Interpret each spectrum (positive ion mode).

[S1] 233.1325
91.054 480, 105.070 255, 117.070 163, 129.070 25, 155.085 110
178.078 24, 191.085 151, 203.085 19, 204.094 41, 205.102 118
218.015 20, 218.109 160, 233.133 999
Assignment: Composition C18H17+; not identified further. (p = 1.00). Retention time: 4.4 min.
Fragment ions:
- 233.133: C18H17+ (precursor)
- 218.109: C17H14+•
- 205.102: C16H13+ (C2H4 lost)
- 203.085: C16H11+ (C2H6 lost)
- 191.085: C15H11+ (C3H6 lost)
- 155.085: C12H11+ (C6H6 lost)
- 129.070: C10H9+ (C8H8 lost)
- 117.070: C9H9+ (C9H8 lost)
- 105.070: C8H9+ (C10H8 lost)
- 91.054: C7H7+ (C11H10 lost)

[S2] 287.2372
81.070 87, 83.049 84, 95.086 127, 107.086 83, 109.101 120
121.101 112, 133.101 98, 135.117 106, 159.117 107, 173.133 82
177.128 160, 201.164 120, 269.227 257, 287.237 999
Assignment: Composition C20H31O+; not identified further. (p = 1.00). Retention time: 4.6 min.
Ranked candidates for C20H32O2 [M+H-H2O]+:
- C=CC(C)(O)CCC1C(C)=CCC2C(C)(C)CC(=O)CC12C: 0.06
- CC(=CCO)CCC1C(C)=CCC2C(C)(C)CC(=O)CC12C: 0.05
- none of these: 0.89
Fragment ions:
- 287.237: C20H31O+ (precursor)
- 269.227: C20H29+ (H2O lost)
- 201.164: C15H21+ (C5H10O lost)
- 177.128: C12H17O+ (C8H14 lost)
- 173.133: C13H17+ (C7H14O lost)
- 159.117: C12H15+ (C8H16O lost)
- 135.117: C10H15+ (C10H16O lost)
- 133.101: C10H13+ (C10H18O lost)
- 121.101: C9H13+ (C11H18O lost)
- 109.101: C8H13+ (C12H18O lost)
- 107.086: C8H11+ (C12H20O lost)
- 95.086: C7H11+ (C13H20O lost)
- 83.049: C5H7O+
- 81.070: C6H9+

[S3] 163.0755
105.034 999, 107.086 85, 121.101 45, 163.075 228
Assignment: Composition C10H11O2+; not identified further. (p = 1.00). Retention time: 4.7 min.
Ranked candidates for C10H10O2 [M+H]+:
- Allyl benzoate, C=CCOC(=O)c1ccccc1: 0.38
- Benzoylacetone, CC(=O)CC(=O)c1ccccc1: 0.10
- cyclopropyl benzoate, O=C(OC1CC1)c1ccccc1: 0.06
- none of these: 0.46
Fragment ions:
- 163.075: C10H11O2+ (precursor)
- 107.086: C8H11+ (C2O2 lost)
- 105.034: C7H5O+ (C3H6O lost)

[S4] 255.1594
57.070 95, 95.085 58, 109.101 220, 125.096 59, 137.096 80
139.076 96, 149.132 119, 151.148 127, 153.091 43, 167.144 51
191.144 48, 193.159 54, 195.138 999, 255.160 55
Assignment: C14H23O4+; most likely C14H22O4 as [M+H]+. No structure assigned. (p = 0.91). Retention time: 4.8 min.
Fragment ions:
- 255.160: C14H23O4+ (precursor)
- 195.138: C12H19O2+ (C2H4O2 lost)
- 193.159: C13H21O+ (CH2O3 lost)
- 191.144: C13H19O+ (CH2O2 + H2O lost)
- 167.144: C11H19O+ (C3H4O3 lost)
- 153.091: C9H13O2+ (C5H10O2 lost)
- 151.148: C11H19+ (C3H4O4 lost)
- 149.132: C11H17+ (C3H6O4 lost)
- 139.076: C8H11O2+ (C6H12O2 lost)
- 137.096: C9H13O+ (C5H10O3 lost)
- 125.096: C8H13O+ (C6H10O3 lost)
- 109.101: C8H13+ (C6H10O4 lost)
- 95.085: C7H11+ (C7H12O4 lost)
- 57.070: C4H9+ (C10H14O4 lost)

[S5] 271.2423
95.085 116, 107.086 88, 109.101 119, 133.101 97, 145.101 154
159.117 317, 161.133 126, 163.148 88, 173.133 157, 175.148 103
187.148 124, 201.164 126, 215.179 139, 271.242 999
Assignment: Composition C20H31+; not identified further. (p = 1.00). Retention time: 4.7 min.
Fragment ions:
- 271.242: C20H31+ (precursor)
- 215.179: C16H23+ (C4H8 lost)
- 201.164: C15H21+ (C5H10 lost)
- 187.148: C14H19+ (C6H12 lost)
- 175.148: C13H19+ (C7H12 lost)
- 173.133: C13H17+ (C7H14 lost)
- 163.148: C12H19+ (C8H12 lost)
- 161.133: C12H17+ (C8H14 lost)
- 159.117: C12H15+ (C8H16 lost)
- 145.101: C11H13+ (C9H18 lost)
- 133.101: C10H13+ (C10H18 lost)
- 109.101: C8H13+ (C12H18 lost)
- 107.086: C8H11+ (C12H20 lost)
- 95.085: C7H11+ (C13H20 lost)

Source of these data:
Source given for the study: environmental samples
Instrument: Q Exactive
Method: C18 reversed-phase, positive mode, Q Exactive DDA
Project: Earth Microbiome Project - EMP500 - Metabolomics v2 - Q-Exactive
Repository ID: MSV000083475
